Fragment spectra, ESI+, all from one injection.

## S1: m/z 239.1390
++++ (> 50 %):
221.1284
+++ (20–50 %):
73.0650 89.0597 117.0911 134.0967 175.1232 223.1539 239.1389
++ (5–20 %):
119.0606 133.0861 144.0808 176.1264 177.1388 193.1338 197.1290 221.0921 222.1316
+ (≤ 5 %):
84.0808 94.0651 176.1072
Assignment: The ion is C12H19N2O3+. Retention 135 s.
Assigned peaks: 73.0650 = C4H9O+ | 84.0808 = C5H10N+ | 94.0651 = C6H8N+ | 117.0911 = C6H13O2+ | 119.0606 = C7H7N2+ | 134.0967 = C9H12N+ | 144.0808 = C10H10N+ (loss of C2H9NO3) | 175.1232 = C11H15N2+ (loss of CH2O2 + H2O) | 176.1072 = C11H14NO+ (loss of CH5NO2) | 177.1388 = C11H17N2+ (loss of CH2O3) | 193.1338 = C11H17N2O+ (loss of CH2O2) | 197.1290 = C10H17N2O2+ (loss of C2H2O) | 221.1284 = C12H17N2O2+ (loss of H2O) | 239.1389 = C12H19N2O3+ (precursor)

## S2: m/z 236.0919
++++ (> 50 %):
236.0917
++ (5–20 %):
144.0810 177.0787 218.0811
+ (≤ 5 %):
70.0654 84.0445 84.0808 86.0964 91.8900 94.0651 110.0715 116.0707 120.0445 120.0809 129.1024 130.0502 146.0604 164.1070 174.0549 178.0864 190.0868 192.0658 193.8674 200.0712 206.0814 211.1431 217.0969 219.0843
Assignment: The ion is C12H14NO4+. Retention 134 s.
Assigned peaks: 70.0654 = C4H8N+ | 84.0445 = C4H6NO+ | 84.0808 = C5H10N+ | 94.0651 = C6H8N+ | 116.0707 = C5H10NO2+ | 120.0445 = C7H6NO+ | 120.0809 = C8H10N+ | 130.0502 = C5H8NO3+ | 144.0810 = C10H10N+ (loss of C2H4O4) | 146.0604 = C9H8NO+ (loss of C3H6O3) | 164.1070 = C10H14NO+ (loss of C2O3) | 174.0549 = C10H8NO2+ (loss of C2H6O2) | 177.0787 = C10H11NO2+• | 178.0864 = C10H12NO2+ (loss of C2H2O2) | 190.0868 = C11H12NO2+ (loss of CH2O2) | 192.0658 = C10H10NO3+ (loss of C2H4O) | 200.0712 = C12H10NO2+ (loss of 2 H2O) | 206.0814 = C11H12NO3+ (loss of CH2O) | 218.0811 = C12H12NO3+ (loss of H2O) | 236.0917 = C12H14NO4+ (precursor)

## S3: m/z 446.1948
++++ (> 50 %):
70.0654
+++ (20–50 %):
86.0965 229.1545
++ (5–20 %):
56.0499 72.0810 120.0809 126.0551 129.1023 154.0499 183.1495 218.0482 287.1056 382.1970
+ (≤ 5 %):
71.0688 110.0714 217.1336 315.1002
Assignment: Likely formula C19H31N3O7S ([M+H]+, ion C19H32N3O7S+). Retention 162 s.
Assigned peaks: 56.0499 = C3H6N+ | 70.0654 = C4H8N+ | 72.0810 = C4H10N+ | 86.0965 = C5H12N+ | 110.0714 = C5H8N3+ | 120.0809 = C8H10N+ | 126.0551 = C6H8NO2+ | 129.1023 = C6H13N2O+ | 154.0499 = C7H8NO3+ | 183.1495 = C10H19N2O+ | 217.1336 = C13H17N2O+ | 218.0482 = C8H12NO4S+ | 229.1545 = C11H21N2O3+ | 287.1056 = C12H19N2O4S+ | 382.1970 = C18H28N3O6+ (loss of CH4OS)

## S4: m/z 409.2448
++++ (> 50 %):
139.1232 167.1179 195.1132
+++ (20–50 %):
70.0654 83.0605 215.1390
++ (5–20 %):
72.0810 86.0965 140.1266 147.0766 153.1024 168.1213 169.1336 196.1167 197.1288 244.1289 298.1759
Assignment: Likely formula C20H32N4O5 ([M+H]+, ion C20H33N4O5+). Retention 147 s.
Assigned peaks: 70.0654 = C4H8N+ | 72.0810 = C4H10N+ | 83.0605 = C4H7N2+ | 86.0965 = C5H12N+ | 139.1232 = C8H15N2+ | 147.0766 = C5H11N2O3+ | 153.1024 = C8H13N2O+ | 167.1179 = C9H15N2O+ | 169.1336 = C9H17N2O+ | 195.1132 = C10H15N2O2+ | 197.1288 = C10H17N2O2+ | 215.1390 = C10H19N2O3+ | 244.1289 = C10H18N3O4+ | 298.1759 = C14H24N3O4+
Ranked candidates for C20H32N4O5 [M+H]+: CC(C)C(NC(=O)C1CCCN1C(=O)C1CCCN1C(=O)C1CCCN1)C(=O)O (in silico), p=0.08 | CC(C)C(NC(=O)C1CCCN1C(=O)C1CCCN1)C(=O)N1CCCC1C(=O)O (in silico), p=0.05 | other, p=0.87

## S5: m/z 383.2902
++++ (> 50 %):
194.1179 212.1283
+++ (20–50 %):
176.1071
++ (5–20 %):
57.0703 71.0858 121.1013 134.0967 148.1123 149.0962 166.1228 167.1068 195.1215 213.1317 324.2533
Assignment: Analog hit: nadolol | CC(C)(C)NCC(O)COc1cccc2c1CC(O)C(O)C2 | [M+NH4]+ | delta +56.0626 | +C4H8. Formula C21H35NO4, [M+NH4]+. The scaffold is a hypothesis. Retention 379 s.
Assigned peaks: 57.0703 = C4H9+ | 121.1013 = C9H13+ | 134.0967 = C9H12N+ | 148.1123 = C10H14N+ | 149.0962 = C10H13O+ | 166.1228 = C10H16NO+ | 167.1068 = C10H15O2+ | 176.1071 = C11H14NO+ | 194.1179 = C11H16NO2+ | 212.1283 = C11H18NO3+ | 324.2533 = C19H34NO3+ (loss of C2H5NO)

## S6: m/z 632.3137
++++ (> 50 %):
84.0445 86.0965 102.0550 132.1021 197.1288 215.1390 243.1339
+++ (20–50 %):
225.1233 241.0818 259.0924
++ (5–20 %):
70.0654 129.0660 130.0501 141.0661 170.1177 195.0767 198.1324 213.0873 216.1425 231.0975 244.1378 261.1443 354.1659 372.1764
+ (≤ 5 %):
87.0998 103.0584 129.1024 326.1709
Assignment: Likely formula C27H45N5O12 ([M+H]+, ion C27H46N5O12+). Retention 157 s.
Assigned peaks: 70.0654 = C4H8N+ | 84.0445 = C4H6NO+ | 86.0965 = C5H12N+ | 102.0550 = C4H8NO2+ | 129.0660 = C5H9N2O2+ | 129.1024 = C6H13N2O+ | 130.0501 = C5H8NO3+ | 132.1021 = C6H14NO2+ | 141.0661 = C6H9N2O2+ | 170.1177 = C9H16NO2+ | 195.0767 = C9H11N2O3+ | 197.1288 = C10H17N2O2+ | 213.0873 = C9H13N2O4+ | 215.1390 = C10H19N2O3+ | 225.1233 = C11H17N2O3+ | 231.0975 = C9H15N2O5+ | 241.0818 = C10H13N2O5+ | 243.1339 = C11H19N2O4+ | 259.0924 = C10H15N2O6+ | 261.1443 = C11H21N2O5+ | 326.1709 = C15H24N3O5+ | 354.1659 = C16H24N3O6+ | 372.1764 = C16H26N3O7+

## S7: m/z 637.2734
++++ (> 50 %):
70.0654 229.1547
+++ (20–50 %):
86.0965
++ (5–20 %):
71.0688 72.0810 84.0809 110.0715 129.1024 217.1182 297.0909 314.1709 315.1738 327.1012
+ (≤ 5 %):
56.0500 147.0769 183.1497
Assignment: Precursor ion composition C23H43F2N4O14+; no structure assigned. Retention 157 s.
Assigned peaks: 56.0500 = C3H6N+ | 70.0654 = C4H8N+ | 72.0810 = C4H10N+ | 84.0809 = C5H10N+ | 86.0965 = C5H12N+ | 110.0715 = C5H8N3+ | 129.1024 = C6H13N2O+ | 147.0769 = C5H11N2O3+ | 183.1497 = C10H19N2O+ | 217.1182 = C9H17N2O4+ | 229.1547 = C11H21N2O3+ | 297.0909 = C21H13O2+

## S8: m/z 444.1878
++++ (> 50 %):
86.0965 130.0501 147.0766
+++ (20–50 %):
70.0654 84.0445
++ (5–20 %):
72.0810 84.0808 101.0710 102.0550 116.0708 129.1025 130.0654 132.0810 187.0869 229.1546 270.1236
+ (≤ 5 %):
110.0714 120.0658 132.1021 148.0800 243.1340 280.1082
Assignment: Likely formula C21H25N5O6 ([M+H]+, ion C21H26N5O6+). Retention 148 s.
Assigned peaks: 70.0654 = C4H8N+ | 72.0810 = C4H10N+ | 84.0445 = C4H6NO+ | 84.0808 = C5H10N+ | 86.0965 = C5H12N+ | 101.0710 = C4H9N2O+ | 102.0550 = C4H8NO2+ | 110.0714 = C5H8N3+ | 116.0708 = C5H10NO2+ | 120.0658 = C4H10NO3+ | 129.1025 = C6H13N2O+ | 130.0501 = C5H8NO3+ | 130.0654 = C9H8N+ | 132.0810 = C9H10N+ | 132.1021 = C6H14NO2+ | 147.0766 = C5H11N2O3+ | 187.0869 = C11H11N2O+ | 229.1546 = C11H21N2O3+ | 243.1340 = C11H19N2O4+ | 270.1236 = C15H16N3O2+ | 280.1082 = C16H14N3O2+
Ranked candidates for C21H25N5O6 [M+H]+: NC(=O)CCC(NC(=O)C(Cc1c[nH]c2ccccc12)NC(=O)C1CCC(=O)N1)C(=O)O (in silico), p=0.19 | other, p=0.81

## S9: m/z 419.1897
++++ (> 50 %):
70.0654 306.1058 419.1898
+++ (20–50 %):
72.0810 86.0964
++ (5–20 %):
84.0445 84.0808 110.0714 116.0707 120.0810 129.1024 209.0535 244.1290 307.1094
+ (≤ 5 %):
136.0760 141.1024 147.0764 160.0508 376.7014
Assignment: Likely formula C18H28N4O6 ([M+Na]+, ion C18H28N4NaO6+). Retention 148 s.
Assigned peaks: 70.0654 = C4H8N+ | 72.0810 = C4H10N+ | 84.0445 = C4H6NO+ | 84.0808 = C5H10N+ | 86.0964 = C5H12N+ | 110.0714 = C5H8N3+ | 116.0707 = C5H10NO2+ | 120.0810 = C8H10N+ | 129.1024 = C6H13N2O+ | 136.0760 = C8H10NO+ | 141.1024 = C7H13N2O+ | 147.0764 = C5H11N2O3+ | 160.0508 = C8H6N3O+ | 209.0535 = C7H10N2NaO4+ | 244.1290 = C10H18N3O4+ | 306.1058 = C12H17N3NaO5+ | 419.1898 = C18H28N4NaO6+ (precursor)
Ranked candidates for C18H28N4O6 [M+Na]+: CCC(C)C(NC(=O)C1CCCN1C(=O)CNC(=O)C1CCC(=O)N1)C(=O)O (in silico), p=0.10 | CC(C)CC(NC(=O)C1CCCN1C(=O)CNC(=O)C1CCC(=O)N1)C(=O)O (in silico), p=0.04 | other, p=0.86

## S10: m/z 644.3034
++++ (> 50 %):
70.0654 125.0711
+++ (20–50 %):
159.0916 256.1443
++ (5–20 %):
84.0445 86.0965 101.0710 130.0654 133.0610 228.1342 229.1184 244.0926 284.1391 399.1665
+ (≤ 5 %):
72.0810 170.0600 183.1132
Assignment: Likely formula C30H41N7O9 ([M+H]+, ion C30H42N7O9+). Retention 158 s.
Assigned peaks: 70.0654 = C4H8N+ | 72.0810 = C4H10N+ | 84.0445 = C4H6NO+ | 86.0965 = C5H12N+ | 101.0710 = C4H9N2O+ | 125.0711 = C6H9N2O+ | 130.0654 = C9H8N+ | 133.0610 = C4H9N2O3+ | 159.0916 = C10H11N2+ | 170.0600 = C11H8NO+ | 183.1132 = C9H15N2O2+ | 228.1342 = C10H18N3O3+ | 229.1184 = C10H17N2O4+ | 244.0926 = C9H14N3O5+ | 256.1443 = C15H18N3O+ | 284.1391 = C16H18N3O2+
Ranked candidates for C30H41N7O9 [M+H]+: CC(C)C(NC(=O)C(CCC(N)=O)NC(=O)C(CC(=O)O)NC(=O)C(Cc1c[nH]c2ccccc12)NC(=O)C1CCCN1)C(=O)O (in silico), p=0.19 | other, p=0.81

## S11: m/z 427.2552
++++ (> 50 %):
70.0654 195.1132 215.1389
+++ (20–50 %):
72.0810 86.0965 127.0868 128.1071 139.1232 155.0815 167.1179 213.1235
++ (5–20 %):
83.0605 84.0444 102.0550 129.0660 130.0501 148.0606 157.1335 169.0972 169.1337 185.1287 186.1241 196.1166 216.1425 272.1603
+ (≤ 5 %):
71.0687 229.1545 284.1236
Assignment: Likely formula C20H34N4O6 ([M+H]+, ion C20H35N4O6+). Retention 151 s.
Assigned peaks: 70.0654 = C4H8N+ | 72.0810 = C4H10N+ | 83.0605 = C4H7N2+ | 84.0444 = C4H6NO+ | 86.0965 = C5H12N+ | 102.0550 = C4H8NO2+ | 127.0868 = C6H11N2O+ | 128.1071 = C7H14NO+ | 129.0660 = C5H9N2O2+ | 130.0501 = C5H8NO3+ | 139.1232 = C8H15N2+ | 148.0606 = C5H10NO4+ | 155.0815 = C7H11N2O2+ | 157.1335 = C8H17N2O+ | 167.1179 = C9H15N2O+ | 169.0972 = C8H13N2O2+ | 169.1337 = C9H17N2O+ | 185.1287 = C9H17N2O2+ | 186.1241 = C8H16N3O2+ | 195.1132 = C10H15N2O2+ | 213.1235 = C10H17N2O3+ | 215.1389 = C10H19N2O3+ | 229.1545 = C11H21N2O3+ | 272.1603 = C12H22N3O4+ | 284.1236 = C12H18N3O5+
Ranked candidates for C20H34N4O6 [M+H]+: CC(=O)NC(CC(C)C)C(=O)NCC(=O)N1CCCC1C(=O)NC(C(=O)O)C(C)C (in silico), p=0.12 | other, p=0.88

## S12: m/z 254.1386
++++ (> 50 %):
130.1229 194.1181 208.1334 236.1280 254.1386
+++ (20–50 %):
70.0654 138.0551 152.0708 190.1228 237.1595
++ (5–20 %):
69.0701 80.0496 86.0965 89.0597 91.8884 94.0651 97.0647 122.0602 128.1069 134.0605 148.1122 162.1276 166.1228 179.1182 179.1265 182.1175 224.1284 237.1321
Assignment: The ion is C13H20NO4+. Retention 162 s.
Assigned peaks: 69.0701 = C5H9+ | 70.0654 = C4H8N+ | 80.0496 = C5H6N+ | 86.0965 = C5H12N+ | 89.0597 = C4H9O2+ | 94.0651 = C6H8N+ | 97.0647 = C6H9O+ | 122.0602 = C7H8NO+ | 128.1069 = C7H14NO+ | 130.1229 = C7H16NO+ | 134.0605 = C8H8NO+ | 138.0551 = C7H8NO2+ | 148.1122 = C10H14N+ | 152.0708 = C8H10NO2+ | 162.1276 = C11H16N+ (loss of C2H4O4) | 166.1228 = C10H16NO+ (loss of C3H4O3) | 182.1175 = C10H16NO2+ (loss of C3H4O2) | 190.1228 = C12H16NO+ (loss of CH2O2 + H2O) | 194.1181 = C11H16NO2+ (loss of C2H4O2) | 208.1334 = C12H18NO2+ (loss of CH2O2) | 224.1284 = C12H18NO3+ (loss of CH2O) | 236.1280 = C13H18NO3+ (loss of H2O) | 254.1386 = C13H20NO4+ (precursor)

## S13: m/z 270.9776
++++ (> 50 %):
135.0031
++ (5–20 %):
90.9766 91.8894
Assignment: No confident match or formula. Retention 286 s.

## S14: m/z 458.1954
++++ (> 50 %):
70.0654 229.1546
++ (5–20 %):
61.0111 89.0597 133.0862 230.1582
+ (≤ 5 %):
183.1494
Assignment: The ion is C20H32N3O7S+. Retention 193 s.
Assigned peaks: 61.0111 = C2H5S+ | 70.0654 = C4H8N+ | 89.0597 = C4H9O2+ | 133.0862 = C6H13O3+ | 183.1494 = C10H19N2O+ | 229.1546 = C11H21N2O3+

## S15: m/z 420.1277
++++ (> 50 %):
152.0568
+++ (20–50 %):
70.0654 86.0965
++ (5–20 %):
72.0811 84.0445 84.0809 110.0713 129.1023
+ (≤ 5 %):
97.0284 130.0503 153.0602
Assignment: Likely formula C14H22N5O8P ([M+H]+, ion C14H23N5O8P+). Retention 131 s.
Assigned peaks: 70.0654 = C4H8N+ | 72.0811 = C4H10N+ | 84.0445 = C4H6NO+ | 84.0809 = C5H10N+ | 86.0965 = C5H12N+ | 97.0284 = C5H5O2+ | 110.0713 = C5H8N3+ | 129.1023 = C6H13N2O+ | 130.0503 = C5H8NO3+ | 152.0568 = C5H6N5O+

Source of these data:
Species: Lactobacillus acidophilus
Acquired on: Q Exactive
Preparation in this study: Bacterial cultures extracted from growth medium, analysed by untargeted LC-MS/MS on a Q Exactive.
This injection: material: bacterial culture; time: 72 h; treatment: no bile acids (control); strain: G000011985 | Lactobacillus acidophilus ATCC 832
Dataset: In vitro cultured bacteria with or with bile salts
